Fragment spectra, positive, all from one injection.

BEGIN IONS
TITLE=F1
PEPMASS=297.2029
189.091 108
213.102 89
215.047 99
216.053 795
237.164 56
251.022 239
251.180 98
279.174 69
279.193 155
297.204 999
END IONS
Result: Not annotated. Retention time: 18.6 min.

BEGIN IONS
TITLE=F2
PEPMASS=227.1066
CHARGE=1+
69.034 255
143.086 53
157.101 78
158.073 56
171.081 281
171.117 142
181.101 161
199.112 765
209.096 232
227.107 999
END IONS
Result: Composition C15H15O2+; not identified further. Retention time: 18.7 min.
Assigned peaks: 227.107 = C15H15O2+ (precursor) | 209.096 = C15H13O+ | 199.112 = C14H15O+ | 181.101 = C14H13+ | 171.117 = C13H15+ | 171.081 = C12H11O+ | 157.101 = C12H13+ | 143.086 = C11H11+ | 69.034 = C4H5O+

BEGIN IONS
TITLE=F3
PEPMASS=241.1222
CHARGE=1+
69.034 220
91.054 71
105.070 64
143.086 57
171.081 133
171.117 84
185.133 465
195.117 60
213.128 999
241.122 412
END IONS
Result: Composition C16H17O2+; not identified further. Retention time: 18.7 min.
Assigned peaks: 241.122 = C16H17O2+ (precursor) | 213.128 = C15H17O+ | 195.117 = C15H15+ | 185.133 = C14H17+ | 171.117 = C13H15+ | 171.081 = C12H11O+ | 143.086 = C11H11+ | 105.070 = C8H9+ | 91.054 = C7H7+ | 69.034 = C4H5O+

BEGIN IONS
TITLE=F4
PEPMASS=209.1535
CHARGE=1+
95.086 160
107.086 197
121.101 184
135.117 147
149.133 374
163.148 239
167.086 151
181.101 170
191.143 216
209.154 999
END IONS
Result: Composition C13H21O2+; not identified further. Retention time: 18.0 min.
Assigned peaks: 209.154 = C13H21O2+ (precursor) | 191.143 = C13H19O+ | 163.148 = C12H19+ | 149.133 = C11H17+ | 135.117 = C10H15+ | 121.101 = C9H13+ | 107.086 = C8H11+ | 95.086 = C7H11+

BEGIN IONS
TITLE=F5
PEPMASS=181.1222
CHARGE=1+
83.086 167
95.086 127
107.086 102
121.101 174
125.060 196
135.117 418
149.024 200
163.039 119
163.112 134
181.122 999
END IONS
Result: Likely formula C11H16O2 ([M+H]+, ion C11H17O2+). Retention time: 18.4 min.
Assigned peaks: 181.122 = C11H17O2+ (precursor) | 163.112 = C11H15O+ | 135.117 = C10H15+ | 125.060 = C7H9O2+ | 121.101 = C9H13+ | 107.086 = C8H11+ | 95.086 = C7H11+ | 83.086 = C6H11+

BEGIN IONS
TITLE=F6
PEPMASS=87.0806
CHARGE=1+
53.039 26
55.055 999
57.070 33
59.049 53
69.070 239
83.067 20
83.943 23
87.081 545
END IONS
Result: Likely formula C5H10O ([M+H]+, ion C5H11O+). Class: Organooxygen compounds. Retention time: 19.2 min.
Assigned peaks: 87.081 = C5H11O+ (precursor) | 69.070 = C5H9+ | 59.049 = C3H7O+ | 55.055 = C4H7+
Structure candidates for C5H10O [M+H]+, most likely first: Pentanal, CCCCC=O: 0.06 | 2-Pentanone, CCCC(C)=O: 0.05 | Isovaleraldehyde, CC(C)CC=O: 0.05 | not listed: 0.84

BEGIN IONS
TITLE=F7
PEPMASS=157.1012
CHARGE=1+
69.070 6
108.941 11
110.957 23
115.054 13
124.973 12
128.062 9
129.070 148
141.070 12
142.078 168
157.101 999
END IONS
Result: Composition C12H13+; not identified further. Retention time: 18.9 min.
Assigned peaks: 157.101 = C12H13+ (precursor) | 142.078 = C11H10+• | 141.070 = C11H9+ | 129.070 = C10H9+ | 115.054 = C9H7+

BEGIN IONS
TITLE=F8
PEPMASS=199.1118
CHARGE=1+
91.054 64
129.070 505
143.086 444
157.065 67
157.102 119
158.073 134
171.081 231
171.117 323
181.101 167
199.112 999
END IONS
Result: Composition C14H15O+; not identified further. Retention time: 18.8 min.
Assigned peaks: 199.112 = C14H15O+ (precursor) | 181.101 = C14H13+ | 171.117 = C13H15+ | 171.081 = C12H11O+ | 158.073 = C11H10O+• | 157.102 = C12H13+ | 157.065 = C11H9O+ | 143.086 = C11H11+ | 129.070 = C10H9+ | 91.054 = C7H7+

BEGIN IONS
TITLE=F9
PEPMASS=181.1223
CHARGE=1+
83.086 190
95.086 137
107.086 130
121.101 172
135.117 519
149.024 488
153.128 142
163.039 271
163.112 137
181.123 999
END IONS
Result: Composition C11H17O2+; not identified further. Retention time: 19.1 min.
Assigned peaks: 181.123 = C11H17O2+ (precursor) | 163.112 = C11H15O+ | 153.128 = C10H17O+ | 135.117 = C10H15+ | 121.101 = C9H13+ | 107.086 = C8H11+ | 95.086 = C7H11+ | 83.086 = C6H11+

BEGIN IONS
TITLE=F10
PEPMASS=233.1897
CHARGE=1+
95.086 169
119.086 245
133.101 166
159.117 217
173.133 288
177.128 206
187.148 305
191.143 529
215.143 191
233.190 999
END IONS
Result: Composition C16H25O+; not identified further. Retention time: 17.9 min.
Assigned peaks: 233.190 = C16H25O+ (precursor) | 191.143 = C13H19O+ | 187.148 = C14H19+ | 177.128 = C12H17O+ | 173.133 = C13H17+ | 159.117 = C12H15+ | 133.101 = C10H13+ | 119.086 = C9H11+ | 95.086 = C7H11+

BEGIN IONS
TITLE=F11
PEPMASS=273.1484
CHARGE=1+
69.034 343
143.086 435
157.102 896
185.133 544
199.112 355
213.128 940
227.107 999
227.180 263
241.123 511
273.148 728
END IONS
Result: Composition C17H21O3+; not identified further. Retention time: 18.9 min.
Assigned peaks: 273.148 = C17H21O3+ (precursor) | 241.123 = C16H17O2+ | 227.107 = C15H15O2+ | 213.128 = C15H17O+ | 199.112 = C14H15O+ | 185.133 = C14H17+ | 157.102 = C12H13+ | 143.086 = C11H11+ | 69.034 = C4H5O+

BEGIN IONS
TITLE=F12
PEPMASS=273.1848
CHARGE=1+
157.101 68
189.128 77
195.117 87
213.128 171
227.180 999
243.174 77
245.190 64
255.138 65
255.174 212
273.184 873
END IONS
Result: Composition C18H25O2+; not identified further. Retention time: 18.6 min.
Assigned peaks: 273.184 = C18H25O2+ (precursor) | 255.174 = C18H23O+ | 245.190 = C17H25O+ | 243.174 = C17H23O+ | 227.180 = C17H23+ | 213.128 = C15H17O+ | 195.117 = C15H15+ | 189.128 = C13H17O+ | 157.101 = C12H13+

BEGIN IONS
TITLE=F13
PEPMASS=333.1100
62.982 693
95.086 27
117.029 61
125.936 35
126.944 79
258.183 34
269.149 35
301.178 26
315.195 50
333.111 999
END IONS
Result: Not annotated. Retention time: 18.5 min.

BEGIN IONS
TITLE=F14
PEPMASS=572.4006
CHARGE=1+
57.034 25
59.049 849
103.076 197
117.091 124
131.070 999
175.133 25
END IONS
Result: Likely formula C27H54O11 ([M+NH4]+, ion C27H58NO11+). Retention time: 18.0 min.
Assigned peaks: 131.070 = C6H11O3+ | 117.091 = C6H13O2+ | 103.076 = C5H11O2+ | 59.049 = C3H7O+
Structure candidates for C27H54O11 [M+NH4]+, most likely first: CC(O)COC(C)COC(C)COC(C)COC(C)COC(C)COC(C)COC(C)COC(C)C(=O)O (in silico): 0.10 | CC(O)COC(C)COC(C)COC(C)C(=O)OC(C)COC(C)COC(C)COC(C)COC(C)CO: 0.08 | CC(O)COC(C)COC(C)COC(C)COC(C)COC(C)COC(C)COC(C)COCCC(=O)O: 0.07 | not listed: 0.75

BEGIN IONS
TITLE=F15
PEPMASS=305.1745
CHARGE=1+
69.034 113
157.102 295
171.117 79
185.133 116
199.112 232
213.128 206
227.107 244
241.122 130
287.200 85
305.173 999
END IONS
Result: Unassigned. Retention time: 18.8 min.

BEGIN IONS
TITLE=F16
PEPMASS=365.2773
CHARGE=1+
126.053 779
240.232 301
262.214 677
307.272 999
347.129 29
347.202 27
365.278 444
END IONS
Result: [M+Na]+ of C19H38N2O3: Lauramidopropyl betaine, CCCCCCCCCCCC(=O)NCCC[N+](C)(C)CC(=O)[O-], or an isomer much like it. Class: Carboxylic acids and derivatives. Retention time: 19.0 min.
Assigned peaks: 365.278 = C19H38N2NaO3+ (precursor) | 307.272 = C17H36N2NaO+ | 262.214 = C15H29NNaO+ | 240.232 = C15H30NO+ | 126.053 = C4H9NNaO2+
Structure candidates for C19H38N2O3 [M+Na]+, most likely first: Lauramidopropyl betaine, CCCCCCCCCCCC(=O)NCCC[N+](C)(C)CC(=O)[O-]: 0.94 | not listed: 0.06

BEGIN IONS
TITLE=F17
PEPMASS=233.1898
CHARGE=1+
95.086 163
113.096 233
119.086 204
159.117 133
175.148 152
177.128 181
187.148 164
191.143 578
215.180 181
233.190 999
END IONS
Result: Composition C16H25O+; not identified further. Retention time: 18.7 min.
Assigned peaks: 233.190 = C16H25O+ (precursor) | 215.180 = C16H23+ | 191.143 = C13H19O+ | 187.148 = C14H19+ | 177.128 = C12H17O+ | 175.148 = C13H19+ | 159.117 = C12H15+ | 119.086 = C9H11+ | 113.096 = C7H13O+ | 95.086 = C7H11+

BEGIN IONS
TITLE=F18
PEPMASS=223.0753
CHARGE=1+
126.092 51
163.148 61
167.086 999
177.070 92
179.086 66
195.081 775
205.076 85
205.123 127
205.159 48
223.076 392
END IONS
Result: Composition C15H11O2+; not identified further. Retention time: 18.3 min.
Assigned peaks: 223.076 = C15H11O2+ (precursor) | 195.081 = C14H11O+ | 179.086 = C14H11+ | 177.070 = C14H9+ | 167.086 = C13H11+

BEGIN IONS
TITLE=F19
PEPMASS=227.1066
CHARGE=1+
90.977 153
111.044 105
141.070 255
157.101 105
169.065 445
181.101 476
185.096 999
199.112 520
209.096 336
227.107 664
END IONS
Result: Composition C15H15O2+; not identified further. Retention time: 19.2 min.
Assigned peaks: 227.107 = C15H15O2+ (precursor) | 209.096 = C15H13O+ | 199.112 = C14H15O+ | 185.096 = C13H13O+ | 181.101 = C14H13+ | 169.065 = C12H9O+ | 157.101 = C12H13+ | 141.070 = C11H9+ | 111.044 = C6H7O2+

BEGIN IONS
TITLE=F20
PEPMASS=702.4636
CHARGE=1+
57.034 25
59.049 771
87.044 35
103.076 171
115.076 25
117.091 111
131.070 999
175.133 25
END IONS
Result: Likely formula C33H64O14 ([M+NH4]+, ion C33H68NO14+). Class: Carboxylic acids and derivatives. Retention time: 18.7 min.
Assigned peaks: 131.070 = C6H11O3+ | 117.091 = C6H13O2+ | 103.076 = C5H11O2+ | 59.049 = C3H7O+

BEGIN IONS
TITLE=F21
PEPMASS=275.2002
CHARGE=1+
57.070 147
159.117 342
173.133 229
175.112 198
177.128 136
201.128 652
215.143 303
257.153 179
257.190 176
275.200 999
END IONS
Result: Composition C18H27O2+; not identified further. Retention time: 18.2 min.
Assigned peaks: 275.200 = C18H27O2+ (precursor) | 257.190 = C18H25O+ | 215.143 = C15H19O+ | 201.128 = C14H17O+ | 177.128 = C12H17O+ | 175.112 = C12H15O+ | 173.133 = C13H17+ | 159.117 = C12H15+ | 57.070 = C4H9+

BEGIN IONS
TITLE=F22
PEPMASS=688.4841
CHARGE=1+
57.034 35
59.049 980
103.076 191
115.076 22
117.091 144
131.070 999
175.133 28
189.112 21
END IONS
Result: Likely formula C33H66O13 ([M+NH4]+, ion C33H70NO13+). Retention time: 18.7 min.
Assigned peaks: 131.070 = C6H11O3+ | 117.091 = C6H13O2+ | 103.076 = C5H11O2+ | 59.049 = C3H7O+
Structure candidates for C33H66O13 [M+NH4]+, most likely first: CC(O)COC(C)COC(C)COC(C)COC(C)COC(C)COC(C)COC(C)COC(C)COC(C)COC(C)C(=O)O (in silico): 0.10 | CC(O)COC(C)COC(C)COC(C)COC(C)COC(C)COC(C)COC(C)COC(C)COC(C)COCCC(=O)O: 0.08 | not listed: 0.82

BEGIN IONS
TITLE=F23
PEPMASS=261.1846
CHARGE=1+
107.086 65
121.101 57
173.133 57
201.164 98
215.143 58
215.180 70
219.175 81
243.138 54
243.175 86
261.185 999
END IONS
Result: Composition C17H25O2+; not identified further. Retention time: 18.2 min.
Assigned peaks: 261.185 = C17H25O2+ (precursor) | 243.175 = C17H23O+ | 219.175 = C15H23O+ | 215.180 = C16H23+ | 215.143 = C15H19O+ | 201.164 = C15H21+ | 173.133 = C13H17+ | 121.101 = C9H13+ | 107.086 = C8H11+

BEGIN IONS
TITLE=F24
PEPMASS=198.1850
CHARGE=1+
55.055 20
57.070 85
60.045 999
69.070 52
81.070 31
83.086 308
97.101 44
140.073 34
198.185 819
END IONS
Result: Likely formula C12H23NO ([M+H]+, ion C12H24NO+). Retention time: 18.0 min.
Assigned peaks: 198.185 = C12H24NO+ (precursor) | 97.101 = C7H13+ | 83.086 = C6H11+ | 69.070 = C5H9+ | 60.045 = C2H6NO+ | 57.070 = C4H9+

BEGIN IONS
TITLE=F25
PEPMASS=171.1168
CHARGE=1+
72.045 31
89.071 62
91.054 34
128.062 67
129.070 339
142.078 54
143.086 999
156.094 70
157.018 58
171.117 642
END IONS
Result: Composition C13H15+; not identified further. Retention time: 18.8 min.
Assigned peaks: 171.117 = C13H15+ (precursor) | 143.086 = C11H11+ | 129.070 = C10H9+

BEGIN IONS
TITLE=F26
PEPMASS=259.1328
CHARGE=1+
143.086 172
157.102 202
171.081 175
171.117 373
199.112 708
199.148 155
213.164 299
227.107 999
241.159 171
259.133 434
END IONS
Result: Composition C16H19O3+; not identified further. Retention time: 18.8 min.
Assigned peaks: 259.133 = C16H19O3+ (precursor) | 227.107 = C15H15O2+ | 199.112 = C14H15O+ | 171.117 = C13H15+ | 171.081 = C12H11O+ | 157.102 = C12H13+ | 143.086 = C11H11+

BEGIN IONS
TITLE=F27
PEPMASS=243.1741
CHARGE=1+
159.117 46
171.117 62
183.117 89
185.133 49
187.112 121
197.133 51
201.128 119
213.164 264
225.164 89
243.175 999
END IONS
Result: Composition C17H23O+; not identified further. Retention time: 18.6 min.
Assigned peaks: 243.175 = C17H23O+ (precursor) | 225.164 = C17H21+ | 213.164 = C16H21+ | 201.128 = C14H17O+ | 197.133 = C15H17+ | 187.112 = C13H15O+ | 185.133 = C14H17+ | 183.117 = C14H15+ | 171.117 = C13H15+ | 159.117 = C12H15+

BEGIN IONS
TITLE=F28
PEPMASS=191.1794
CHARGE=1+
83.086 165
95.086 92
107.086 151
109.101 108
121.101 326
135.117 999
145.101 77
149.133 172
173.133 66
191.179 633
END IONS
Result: Composition C14H23+; not identified further. Retention time: 18.5 min.
Assigned peaks: 191.179 = C14H23+ (precursor) | 149.133 = C11H17+ | 135.117 = C10H15+ | 121.101 = C9H13+ | 109.101 = C8H13+ | 107.086 = C8H11+ | 95.086 = C7H11+ | 83.086 = C6H11+
Structure candidates for C14H24O [M+H-H2O]+, most likely first: C=C(C)CC1(O)C2(C)CCC(C2)C1(C)C: 0.07 | 2-methyl-4-(2,6,6-trimethylcyclohexen-1-yl)but-3-en-2-ol, CC1=C(C=CC(C)(C)O)C(C)(C)CCC1: 0.04 | not listed: 0.89

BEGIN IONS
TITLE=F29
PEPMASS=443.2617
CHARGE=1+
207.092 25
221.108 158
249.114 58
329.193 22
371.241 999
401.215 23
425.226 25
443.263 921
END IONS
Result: No annotation. Retention time: 18.0 min.

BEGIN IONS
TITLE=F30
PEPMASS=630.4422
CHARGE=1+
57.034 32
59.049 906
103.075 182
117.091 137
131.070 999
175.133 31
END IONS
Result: Likely formula C30H60O12 ([M+NH4]+, ion C30H64NO12+). Retention time: 18.3 min.
Assigned peaks: 131.070 = C6H11O3+ | 117.091 = C6H13O2+ | 103.075 = C5H11O2+ | 59.049 = C3H7O+
Structure candidates for C30H60O12 [M+NH4]+, most likely first: CC(O)COC(C)COC(C)COC(C)COC(C)COC(C)COC(C)COC(C)COC(C)COC(C)C(=O)O (in silico): 0.11 | CC(O)COC(C)COC(C)COC(C)COC(C)COC(C)COC(C)COC(C)COC(C)COCCC(=O)O: 0.04 | not listed: 0.85

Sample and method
Acquired on: Q Exactive HF
Study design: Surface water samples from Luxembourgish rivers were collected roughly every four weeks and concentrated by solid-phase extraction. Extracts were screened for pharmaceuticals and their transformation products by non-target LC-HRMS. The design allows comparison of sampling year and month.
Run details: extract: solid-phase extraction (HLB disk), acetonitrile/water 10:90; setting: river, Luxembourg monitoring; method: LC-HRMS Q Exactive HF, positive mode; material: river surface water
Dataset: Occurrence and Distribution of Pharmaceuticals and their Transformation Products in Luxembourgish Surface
